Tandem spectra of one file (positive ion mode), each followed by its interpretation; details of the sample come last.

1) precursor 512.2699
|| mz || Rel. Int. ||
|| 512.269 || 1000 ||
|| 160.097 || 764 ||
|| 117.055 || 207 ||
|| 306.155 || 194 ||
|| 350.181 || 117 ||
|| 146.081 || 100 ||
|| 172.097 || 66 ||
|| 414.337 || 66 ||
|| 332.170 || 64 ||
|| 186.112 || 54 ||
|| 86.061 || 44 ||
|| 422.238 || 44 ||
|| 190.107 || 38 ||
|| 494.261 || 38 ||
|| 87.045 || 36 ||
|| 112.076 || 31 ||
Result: Level 4: C22H42NO12+. Retention 5.4 min.
Peaks: 86.061 C4H8NO+ | 87.045 C4H7O2+ | 112.076 C6H10NO+ | 117.055 C5H9O3+ | 146.081 C6H12NO3+ | 160.097 C7H14NO3+ | 172.097 C8H14NO3+ | 186.112 C9H16NO3+ | 190.107 C8H16NO4+ | 306.155 C13H24NO7+ | 332.170 C15H26NO7+ | 350.181 C15H28NO8+ | 422.238 C19H36NO9+ loss of C3H6O3 | 494.261 C22H40NO11+ loss of H2O | 512.269 precursor

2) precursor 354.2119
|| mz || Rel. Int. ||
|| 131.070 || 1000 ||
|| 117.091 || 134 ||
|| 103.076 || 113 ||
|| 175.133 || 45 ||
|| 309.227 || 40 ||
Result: C15H32NO8+; most likely C15H28O8 as [M+NH4]+. No structure assigned. Retention 5.4 min.
Peaks: 103.076 C5H11O2+ | 117.091 C6H13O2+ | 131.070 C6H11O3+ | 175.133 C9H19O3+

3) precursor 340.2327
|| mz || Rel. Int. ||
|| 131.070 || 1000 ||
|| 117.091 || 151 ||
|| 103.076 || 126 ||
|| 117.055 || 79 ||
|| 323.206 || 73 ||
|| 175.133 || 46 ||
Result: C15H34NO7+; most likely C15H30O7 as [M+NH4]+. No structure assigned. Retention 5.4 min.
Peaks: 103.076 C5H11O2+ | 117.055 C5H9O3+ | 117.091 C6H13O2+ | 131.070 C6H11O3+ | 175.133 C9H19O3+ | 323.206 C15H31O7+ loss of NH3
Ranked candidates for C15H30O7 [M+NH4]+: 0.16 CC(O)COC(C)COC(C)COC(C)COC(C)C(=O)O (in silico) | 0.84 not listed

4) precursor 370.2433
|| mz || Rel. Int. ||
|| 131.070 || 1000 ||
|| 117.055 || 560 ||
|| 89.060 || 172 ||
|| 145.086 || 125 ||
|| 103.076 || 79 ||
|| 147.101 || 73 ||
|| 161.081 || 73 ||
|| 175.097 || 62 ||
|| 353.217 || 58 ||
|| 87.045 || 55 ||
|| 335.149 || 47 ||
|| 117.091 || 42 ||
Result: C16H36NO8+; most likely C16H32O8 as [M+NH4]+. No structure assigned. Class: Carboxylic acids and derivatives. Retention 5.5 min.
Peaks: 87.045 C4H7O2+ | 89.060 C4H9O2+ | 103.076 C5H11O2+ | 117.055 C5H9O3+ | 117.091 C6H13O2+ | 131.070 C6H11O3+ | 145.086 C7H13O3+ | 147.101 C7H15O3+ | 161.081 C7H13O4+ | 175.097 C8H15O4+ | 353.217 C16H33O8+ loss of NH3

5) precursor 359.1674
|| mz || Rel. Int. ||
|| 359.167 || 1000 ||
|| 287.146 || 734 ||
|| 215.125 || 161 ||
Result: C15H28NaO8+; most likely C15H28O8 as [M+Na]+. No structure assigned. Retention 5.5 min.
Peaks: 215.125 C9H20NaO4+ | 287.146 C12H24NaO6+ loss of C3H4O2 | 359.167 precursor
Ranked candidates for C15H28O8 [M+Na]+: 0.19 C=COCCOCCOCCOCCOCCOCCC(=O)O | 0.03 O=C(O)CCOCCOCCCCCOCCOCCC(=O)O (in silico) | 0.78 not listed

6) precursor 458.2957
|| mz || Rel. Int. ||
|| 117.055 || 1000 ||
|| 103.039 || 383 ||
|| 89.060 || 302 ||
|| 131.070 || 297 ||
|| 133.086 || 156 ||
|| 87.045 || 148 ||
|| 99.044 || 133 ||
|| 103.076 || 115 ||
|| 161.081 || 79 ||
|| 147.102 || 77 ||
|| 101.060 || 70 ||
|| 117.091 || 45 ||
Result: C20H44NO10+; most likely C20H40O10 as [M+NH4]+. No structure assigned. Class: Carboxylic acids and derivatives. Retention 5.5 min.
Peaks: 87.045 C4H7O2+ | 89.060 C4H9O2+ | 99.044 C5H7O2+ | 101.060 C5H9O2+ | 103.039 C4H7O3+ | 103.076 C5H11O2+ | 117.055 C5H9O3+ | 117.091 C6H13O2+ | 131.070 C6H11O3+ | 133.086 C6H13O3+ | 147.102 C7H15O3+ | 161.081 C7H13O4+
Ranked candidates for C20H40O10 [M+NH4]+: 0.14 COC(=O)COCCOCCOCCOCCOCCOCCOCCOC(C)C | 0.04 CCOC(=O)CCOCCOCCOCCOCCOCCOCCOCCOC | 0.03 CCOCCOCCOCCOCCOCCOCCOCCOCCC(=O)OC | 0.79 not listed

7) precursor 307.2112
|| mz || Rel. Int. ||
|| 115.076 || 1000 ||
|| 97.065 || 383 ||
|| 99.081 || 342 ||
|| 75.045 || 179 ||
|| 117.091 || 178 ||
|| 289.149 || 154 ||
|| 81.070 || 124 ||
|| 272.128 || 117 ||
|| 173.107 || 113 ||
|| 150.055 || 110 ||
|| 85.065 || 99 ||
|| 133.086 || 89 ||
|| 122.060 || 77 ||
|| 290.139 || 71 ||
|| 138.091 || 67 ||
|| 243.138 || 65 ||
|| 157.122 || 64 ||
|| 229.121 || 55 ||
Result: Ion formula C15H31O6+; adduct and structure open. Retention 5.6 min.
Peaks: 75.045 C3H7O2+ | 81.070 C6H9+ | 85.065 C5H9O+ | 97.065 C6H9O+ | 99.081 C6H11O+ | 115.076 C6H11O2+ | 117.091 C6H13O2+ | 133.086 C6H13O3+ | 157.122 C9H17O2+

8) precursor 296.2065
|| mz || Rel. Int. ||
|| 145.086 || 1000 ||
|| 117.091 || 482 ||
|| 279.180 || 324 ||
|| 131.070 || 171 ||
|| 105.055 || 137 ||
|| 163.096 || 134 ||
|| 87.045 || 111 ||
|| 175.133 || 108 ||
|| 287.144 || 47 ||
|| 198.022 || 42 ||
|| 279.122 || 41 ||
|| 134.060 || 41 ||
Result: C13H30NO6+; most likely C13H26O6 as [M+NH4]+. No structure assigned. Retention 5.6 min.
Peaks: 87.045 C4H7O2+ | 105.055 C4H9O3+ | 117.091 C6H13O2+ | 131.070 C6H11O3+ | 145.086 C7H13O3+ | 163.096 C7H15O4+ | 175.133 C9H19O3+ | 279.180 C13H27O6+ loss of NH3

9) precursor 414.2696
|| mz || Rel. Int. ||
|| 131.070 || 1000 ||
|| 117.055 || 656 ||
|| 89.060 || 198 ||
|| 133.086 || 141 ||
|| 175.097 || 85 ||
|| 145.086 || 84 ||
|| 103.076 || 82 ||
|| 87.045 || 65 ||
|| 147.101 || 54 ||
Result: C18H40NO9+; most likely C18H36O9 as [M+NH4]+. No structure assigned. Retention 5.7 min.
Peaks: 87.045 C4H7O2+ | 89.060 C4H9O2+ | 103.076 C5H11O2+ | 117.055 C5H9O3+ | 131.070 C6H11O3+ | 133.086 C6H13O3+ | 145.086 C7H13O3+ | 147.101 C7H15O3+ | 175.097 C8H15O4+
Ranked candidates for C18H36O9 [M+NH4]+: 0.19 COC(=O)COCCOCCOCCOCCOCCOCCOC(C)C | 0.08 CCOCCOCCOCCOCCOCCOCCOCCC(=O)OC | 0.73 not listed

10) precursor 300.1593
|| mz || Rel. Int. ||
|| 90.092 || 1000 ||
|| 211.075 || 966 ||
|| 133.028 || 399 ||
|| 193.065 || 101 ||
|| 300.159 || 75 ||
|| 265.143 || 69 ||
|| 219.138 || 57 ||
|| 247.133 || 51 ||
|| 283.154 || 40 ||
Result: C18H22NO3+; most likely C18H21NO3 as [M+H]+. No structure assigned. Class: Benzene and substituted derivatives. Retention 5.7 min.
Peaks: 90.092 C4H12NO+ | 133.028 C8H5O2+ | 211.075 C14H11O2+ loss of C4H11NO | 219.138 C14H19O2+ loss of C4H3NO | 247.133 C15H19O3+ loss of C3H3N | 300.159 precursor
Ranked candidates for C18H21NO3 [M+H]+: 0.07 2-[2-(dimethylamino)ethoxy]-2,2-diphenylacetic acid, CN(C)CCOC(C(=O)O)(c1ccccc1)c1ccccc1 (in silico) | 0.06 2-[2-(dimethylamino)ethoxy-phenylmethyl]benzoic acid, CN(C)CCOC(c1ccccc1)c1ccccc1C(=O)O | 0.87 not listed

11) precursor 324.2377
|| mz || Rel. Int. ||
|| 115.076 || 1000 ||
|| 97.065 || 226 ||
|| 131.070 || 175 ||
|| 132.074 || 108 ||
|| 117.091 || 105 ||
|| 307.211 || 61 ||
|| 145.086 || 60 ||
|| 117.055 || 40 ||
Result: C15H34NO6+; most likely C15H30O6 as [M+NH4]+. No structure assigned. Retention 5.7 min.
Peaks: 97.065 C6H9O+ | 115.076 C6H11O2+ | 117.055 C5H9O3+ | 117.091 C6H13O2+ | 131.070 C6H11O3+ | 145.086 C7H13O3+ | 307.211 C15H31O6+ loss of NH3

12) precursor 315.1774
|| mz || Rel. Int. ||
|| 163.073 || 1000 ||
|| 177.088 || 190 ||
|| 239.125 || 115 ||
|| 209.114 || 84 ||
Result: Ion formula C12H23N6O4+; adduct and structure open. This ion alone may not settle the call. Retention 5.7 min.
Peaks: 163.073 C6H7N6+ | 209.114 C8H13N6O+ | 239.125 C9H15N6O2+ loss of C3H8O2

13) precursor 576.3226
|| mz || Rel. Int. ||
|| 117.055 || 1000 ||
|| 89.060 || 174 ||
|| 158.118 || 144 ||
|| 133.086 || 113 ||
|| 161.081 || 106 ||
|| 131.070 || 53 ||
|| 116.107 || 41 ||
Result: C24H50NO14+; most likely C24H46O14 as [M+NH4]+. No structure assigned. Class: Carboxylic acids and derivatives. Retention 5.8 min.
Peaks: 89.060 C4H9O2+ | 117.055 C5H9O3+ | 131.070 C6H11O3+ | 133.086 C6H13O3+ | 158.118 C8H16NO2+ | 161.081 C7H13O4+
Ranked candidates for C24H46O14 [M+NH4]+: 0.24 O=C(O)CCOCCOCCOCCOCCOCCOCCOCCOCCOCCOCCC(=O)O | 0.22 COC(=O)COCCOCCOCCOCCOCCOCCOCCOCCOCCOCC(=O)OC | 0.54 not listed

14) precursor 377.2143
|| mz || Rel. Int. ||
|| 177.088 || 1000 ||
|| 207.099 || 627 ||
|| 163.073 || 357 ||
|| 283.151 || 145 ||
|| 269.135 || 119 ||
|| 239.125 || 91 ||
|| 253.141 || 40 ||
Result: [M+H]+ of C14H28N6O6; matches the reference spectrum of COCN(CO)c1nc(N(COC)COC)nc(N(COC)COC)n1. Retention 5.8 min.
Peaks: 163.073 C6H7N6+ | 177.088 C7H9N6+ | 207.099 C8H11N6O+ | 239.125 C8H19N2O6+ | 283.151 C11H19N6O3+ loss of C3H10O3

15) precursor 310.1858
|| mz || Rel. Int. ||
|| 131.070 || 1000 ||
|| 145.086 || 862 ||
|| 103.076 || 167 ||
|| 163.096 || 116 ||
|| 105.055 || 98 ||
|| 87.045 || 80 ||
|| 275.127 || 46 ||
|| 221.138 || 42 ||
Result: C13H28NO7+; most likely C13H24O7 as [M+NH4]+. No structure assigned. Retention 5.8 min.
Peaks: 87.045 C4H7O2+ | 103.076 C5H11O2+ | 105.055 C4H9O3+ | 131.070 C6H11O3+ | 145.086 C7H13O3+ | 163.096 C7H15O4+ | 221.138 C10H21O5+ loss of C3H7NO2

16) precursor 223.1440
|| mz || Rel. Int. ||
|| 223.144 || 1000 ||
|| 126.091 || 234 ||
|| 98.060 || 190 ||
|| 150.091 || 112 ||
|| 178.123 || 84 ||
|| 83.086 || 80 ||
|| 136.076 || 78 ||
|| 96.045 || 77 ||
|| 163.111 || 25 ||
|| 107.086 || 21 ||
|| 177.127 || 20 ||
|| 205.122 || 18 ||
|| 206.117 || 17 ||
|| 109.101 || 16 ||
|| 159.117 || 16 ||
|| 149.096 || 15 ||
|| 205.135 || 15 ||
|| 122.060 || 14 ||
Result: Ion formula C12H19N2O2+; adduct and structure open. Retention 5.8 min.
Peaks: 83.086 C6H11+ | 96.045 C5H6NO+ | 98.060 C5H8NO+ | 107.086 C8H11+ | 109.101 C8H13+ | 122.060 C7H8NO+ | 126.091 C7H12NO+ loss of C5H7NO | 136.076 C8H10NO+ loss of C4H9NO | 149.096 C10H13O+ loss of C2H6N2O | 150.091 C9H12NO+ loss of C3H7NO | 163.111 C11H15O+ loss of CH4N2O | 178.123 C11H16NO+ loss of CH3NO | 206.117 C12H16NO2+ loss of NH3 | 223.144 precursor

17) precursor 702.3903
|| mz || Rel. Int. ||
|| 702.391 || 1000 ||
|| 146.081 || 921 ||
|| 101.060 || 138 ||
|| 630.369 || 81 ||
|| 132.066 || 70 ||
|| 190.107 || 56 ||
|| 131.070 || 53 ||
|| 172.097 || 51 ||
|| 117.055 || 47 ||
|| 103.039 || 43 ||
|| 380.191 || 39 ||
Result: Ion formula C31H60NO16+; adduct and structure open. Retention 5.9 min.
Peaks: 101.060 C5H9O2+ | 103.039 C4H7O3+ | 117.055 C5H9O3+ | 131.070 C6H11O3+ | 132.066 C5H10NO3+ | 146.081 C6H12NO3+ | 172.097 C8H14NO3+ | 190.107 C8H16NO4+ | 380.191 C16H30NO9+ | 630.369 C28H56NO14+ loss of C3H4O2 | 702.391 precursor

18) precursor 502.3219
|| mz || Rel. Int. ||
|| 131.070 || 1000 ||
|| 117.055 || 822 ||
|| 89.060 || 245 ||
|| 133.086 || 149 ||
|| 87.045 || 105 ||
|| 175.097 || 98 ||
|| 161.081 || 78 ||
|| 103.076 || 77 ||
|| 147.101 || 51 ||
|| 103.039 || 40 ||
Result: C22H48NO11+; most likely C22H44O11 as [M+NH4]+. No structure assigned. Retention 5.9 min.
Peaks: 87.045 C4H7O2+ | 89.060 C4H9O2+ | 103.039 C4H7O3+ | 103.076 C5H11O2+ | 117.055 C5H9O3+ | 131.070 C6H11O3+ | 133.086 C6H13O3+ | 147.101 C7H15O3+ | 161.081 C7H13O4+ | 175.097 C8H15O4+
Ranked candidates for C22H44O11 [M+NH4]+: 0.23 COC(=O)COCCOCCOCCOCCOCCOCCOCCOCCOC(C)C | 0.18 CCOCCOCCOCCOCCOCCOCCOCCOCCOCCC(=O)OC | 0.09 CCOC(=O)CCOCCOCCOCCOCCOCCOCCOCCOCCOC | 0.50 not listed

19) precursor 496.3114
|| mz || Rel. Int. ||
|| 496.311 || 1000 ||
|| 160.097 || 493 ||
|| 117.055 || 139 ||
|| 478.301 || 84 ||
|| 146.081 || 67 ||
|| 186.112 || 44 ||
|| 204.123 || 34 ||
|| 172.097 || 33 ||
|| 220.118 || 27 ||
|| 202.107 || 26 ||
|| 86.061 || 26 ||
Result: Ion formula C23H46NO10+; adduct and structure open. Retention 5.9 min.
Peaks: 86.061 C4H8NO+ | 117.055 C5H9O3+ | 146.081 C6H12NO3+ | 160.097 C7H14NO3+ | 172.097 C8H14NO3+ | 186.112 C9H16NO3+ | 202.107 C9H16NO4+ | 204.123 C9H18NO4+ | 220.118 C9H18NO5+ | 478.301 C23H44NO9+ loss of H2O | 496.311 precursor

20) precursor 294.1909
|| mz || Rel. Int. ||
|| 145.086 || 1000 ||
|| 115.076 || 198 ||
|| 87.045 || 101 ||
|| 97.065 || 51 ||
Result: C13H28NO6+; most likely C13H24O6 as [M+NH4]+. No structure assigned. Retention 6.0 min.
Peaks: 87.045 C4H7O2+ | 97.065 C6H9O+ | 115.076 C6H11O2+ | 145.086 C7H13O3+

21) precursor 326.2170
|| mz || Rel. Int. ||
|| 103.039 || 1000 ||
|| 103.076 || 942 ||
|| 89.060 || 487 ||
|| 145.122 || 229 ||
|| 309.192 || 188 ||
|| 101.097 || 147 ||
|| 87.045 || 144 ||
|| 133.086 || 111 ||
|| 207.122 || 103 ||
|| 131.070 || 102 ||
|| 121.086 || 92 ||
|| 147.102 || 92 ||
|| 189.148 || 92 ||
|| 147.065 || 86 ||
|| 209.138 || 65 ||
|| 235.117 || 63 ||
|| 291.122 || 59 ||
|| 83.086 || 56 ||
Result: C14H32NO7+; most likely C14H28O7 as [M+NH4]+. No structure assigned. Retention 6.0 min.
Peaks: 83.086 C6H11+ | 87.045 C4H7O2+ | 89.060 C4H9O2+ | 101.097 C6H13O+ | 103.039 C4H7O3+ | 103.076 C5H11O2+ | 121.086 C5H13O3+ | 131.070 C6H11O3+ | 133.086 C6H13O3+ | 145.122 C8H17O2+ | 147.065 C6H11O4+ | 147.102 C7H15O3+ | 189.148 C10H21O3+ | 207.122 C9H19O5+ | 209.138 C9H21O5+
Ranked candidates for C14H28O7 [M+NH4]+: 0.46 2-[2-[2-[2-(2-butoxyethoxy)ethoxy]ethoxy]ethoxy]acetic acid, CCCCOCCOCCOCCOCCOCC(=O)O | 0.54 not listed

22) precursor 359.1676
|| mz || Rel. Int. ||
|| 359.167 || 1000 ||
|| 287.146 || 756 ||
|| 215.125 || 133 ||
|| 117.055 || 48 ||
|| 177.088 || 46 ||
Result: C15H28NaO8+; most likely C15H28O8 as [M+Na]+. No structure assigned. Class: Carboxylic acids and derivatives. Retention 6.0 min.
Peaks: 117.055 C5H9O3+ | 177.088 C9H14NaO2+ | 215.125 C9H20NaO4+ | 287.146 C12H24NaO6+ loss of C3H4O2 | 359.167 precursor
Ranked candidates for C15H28O8 [M+Na]+: 0.12 C=COCCOCCOCCOCCOCCOCCC(=O)O | 0.88 not listed

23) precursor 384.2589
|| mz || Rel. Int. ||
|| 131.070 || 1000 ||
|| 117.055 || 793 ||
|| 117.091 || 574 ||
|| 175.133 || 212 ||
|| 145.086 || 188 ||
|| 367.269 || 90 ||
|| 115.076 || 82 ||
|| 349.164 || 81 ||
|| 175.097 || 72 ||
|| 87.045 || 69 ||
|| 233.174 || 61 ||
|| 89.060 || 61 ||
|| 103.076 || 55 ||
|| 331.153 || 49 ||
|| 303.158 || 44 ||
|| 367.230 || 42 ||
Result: C17H38NO8+; most likely C17H34O8 as [M+NH4]+. No structure assigned. Retention 6.0 min.
Peaks: 87.045 C4H7O2+ | 89.060 C4H9O2+ | 103.076 C5H11O2+ | 115.076 C6H11O2+ | 117.055 C5H9O3+ | 117.091 C6H13O2+ | 131.070 C6H11O3+ | 145.086 C7H13O3+ | 175.097 C8H15O4+ | 175.133 C9H19O3+ | 233.174 C12H25O4+

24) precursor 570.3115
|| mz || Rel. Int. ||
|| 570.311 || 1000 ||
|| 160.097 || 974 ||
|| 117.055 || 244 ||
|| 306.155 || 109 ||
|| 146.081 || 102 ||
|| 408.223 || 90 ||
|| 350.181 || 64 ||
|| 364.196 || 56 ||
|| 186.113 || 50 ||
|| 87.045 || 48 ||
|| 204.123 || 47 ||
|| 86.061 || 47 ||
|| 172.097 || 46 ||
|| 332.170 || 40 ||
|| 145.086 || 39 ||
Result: Level 4: C25H48NO13+. Retention 6.0 min.
Peaks: 86.061 C4H8NO+ | 87.045 C4H7O2+ | 117.055 C5H9O3+ | 145.086 C7H13O3+ | 146.081 C6H12NO3+ | 160.097 C7H14NO3+ | 172.097 C8H14NO3+ | 186.113 C9H16NO3+ | 204.123 C9H18NO4+ | 306.155 C13H24NO7+ | 332.170 C15H26NO7+ | 350.181 C15H28NO8+ | 364.196 C16H30NO8+ | 408.223 C18H34NO9+ | 570.311 precursor

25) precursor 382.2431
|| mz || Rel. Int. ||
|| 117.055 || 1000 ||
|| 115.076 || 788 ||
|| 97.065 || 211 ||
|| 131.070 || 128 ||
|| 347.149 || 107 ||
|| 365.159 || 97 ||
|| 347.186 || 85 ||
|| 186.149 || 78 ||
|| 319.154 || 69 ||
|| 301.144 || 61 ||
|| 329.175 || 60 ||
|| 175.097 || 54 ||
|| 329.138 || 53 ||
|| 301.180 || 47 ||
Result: C17H36NO8+; most likely C17H32O8 as [M+NH4]+. No structure assigned. Retention 6.1 min.
Peaks: 97.065 C6H9O+ | 115.076 C6H11O2+ | 117.055 C5H9O3+ | 131.070 C6H11O3+ | 175.097 C8H15O4+ | 186.149 C10H20NO2+

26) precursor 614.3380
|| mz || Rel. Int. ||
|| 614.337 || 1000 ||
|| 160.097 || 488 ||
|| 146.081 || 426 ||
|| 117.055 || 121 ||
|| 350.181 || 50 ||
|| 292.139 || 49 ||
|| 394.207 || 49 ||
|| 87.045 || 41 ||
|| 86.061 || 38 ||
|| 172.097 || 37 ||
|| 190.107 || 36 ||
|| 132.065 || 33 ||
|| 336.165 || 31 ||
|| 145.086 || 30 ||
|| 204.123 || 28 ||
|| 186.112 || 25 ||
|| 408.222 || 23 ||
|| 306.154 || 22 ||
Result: Formula C27H51NO14 ([M+H]+), rings plus double bonds: 3. No structure assigned. Retention 6.1 min.
Peaks: 86.061 C4H8NO+ | 87.045 C4H7O2+ | 117.055 C5H9O3+ | 132.065 C5H10NO3+ | 145.086 C7H13O3+ | 146.081 C6H12NO3+ | 160.097 C7H14NO3+ | 172.097 C8H14NO3+ | 186.112 C9H16NO3+ | 190.107 C8H16NO4+ | 204.123 C9H18NO4+ | 292.139 C12H22NO7+ | 336.165 C14H26NO8+ | 350.181 C15H28NO8+ | 394.207 C17H32NO9+ | 614.337 precursor

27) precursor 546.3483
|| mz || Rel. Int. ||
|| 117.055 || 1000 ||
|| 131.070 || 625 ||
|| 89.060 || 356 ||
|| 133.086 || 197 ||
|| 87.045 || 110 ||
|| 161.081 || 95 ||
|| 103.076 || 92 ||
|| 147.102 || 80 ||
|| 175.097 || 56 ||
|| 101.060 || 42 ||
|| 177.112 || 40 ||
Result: C24H52NO12+; most likely C24H48O12 as [M+NH4]+. No structure assigned. Retention 6.1 min.
Peaks: 87.045 C4H7O2+ | 89.060 C4H9O2+ | 101.060 C5H9O2+ | 103.076 C5H11O2+ | 117.055 C5H9O3+ | 131.070 C6H11O3+ | 133.086 C6H13O3+ | 147.102 C7H15O3+ | 161.081 C7H13O4+ | 175.097 C8H15O4+ | 177.112 C8H17O4+
Ranked candidates for C24H48O12 [M+NH4]+: 0.14 COC(=O)COCCOCCOCCOCCOCCOCCOCCOCCOCCOC(C)C | 0.13 CCOC(=O)CCOCCOCCOCCOCCOCCOCCOCCOCCOCCOC | 0.08 CCOCCOCCOCCOCCOCCOCCOCCOCCOCCOCCC(=O)OC | 0.65 not listed

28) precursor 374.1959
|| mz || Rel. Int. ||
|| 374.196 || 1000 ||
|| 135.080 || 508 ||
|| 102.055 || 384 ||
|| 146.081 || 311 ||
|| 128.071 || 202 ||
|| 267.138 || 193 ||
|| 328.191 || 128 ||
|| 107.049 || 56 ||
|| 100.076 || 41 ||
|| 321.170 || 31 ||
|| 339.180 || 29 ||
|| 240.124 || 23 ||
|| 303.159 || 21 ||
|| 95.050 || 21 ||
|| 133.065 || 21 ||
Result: C21H28NO5+; most likely C21H27NO5 as [M+H]+. No structure assigned. Retention 6.2 min.
Peaks: 95.050 C6H7O+ | 100.076 C5H10NO+ | 102.055 C4H8NO2+ | 107.049 C7H7O+ | 128.071 C6H10NO2+ | 133.065 C9H9O+ | 135.080 C9H11O+ | 146.081 C6H12NO3+ | 240.124 C12H18NO4+ | 267.138 C18H19O2+ | 303.159 C18H23O4+ loss of C3H5NO | 321.170 C18H25O5+ loss of C3H3N | 328.191 C20H26NO3+ loss of CH2O2 | 374.196 precursor
Ranked candidates for C21H27NO5 [M+H]+: 0.13 CC(NCC(O)COc1ccc(C(C)(C)c2ccc(O)cc2)cc1)C(=O)O (in silico) | 0.87 not listed

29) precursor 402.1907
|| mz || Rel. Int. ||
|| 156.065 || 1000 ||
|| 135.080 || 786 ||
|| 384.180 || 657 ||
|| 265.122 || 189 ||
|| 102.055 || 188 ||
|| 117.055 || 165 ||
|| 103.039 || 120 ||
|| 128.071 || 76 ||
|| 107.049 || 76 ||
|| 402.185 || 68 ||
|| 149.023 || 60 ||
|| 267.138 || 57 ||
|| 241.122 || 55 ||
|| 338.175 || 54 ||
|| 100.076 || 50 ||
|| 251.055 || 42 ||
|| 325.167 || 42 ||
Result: C22H28NO6+; most likely C22H27NO6 as [M+H]+. No structure assigned. Retention 6.2 min.
Peaks: 100.076 C5H10NO+ | 102.055 C4H8NO2+ | 103.039 C4H7O3+ | 107.049 C7H7O+ | 117.055 C5H9O3+ | 128.071 C6H10NO2+ | 135.080 C9H11O+ | 149.023 C8H5O3+ | 156.065 C7H10NO3+ | 241.122 C16H17O2+ | 251.055 C12H11O6+ | 265.122 C18H17O2+ | 267.138 C18H19O2+ | 338.175 C21H24NO3+ loss of CH2O2 + H2O | 384.180 C22H26NO5+ loss of H2O

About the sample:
Source given for the study: environmental samples
Instrument: Q Exactive
Preparation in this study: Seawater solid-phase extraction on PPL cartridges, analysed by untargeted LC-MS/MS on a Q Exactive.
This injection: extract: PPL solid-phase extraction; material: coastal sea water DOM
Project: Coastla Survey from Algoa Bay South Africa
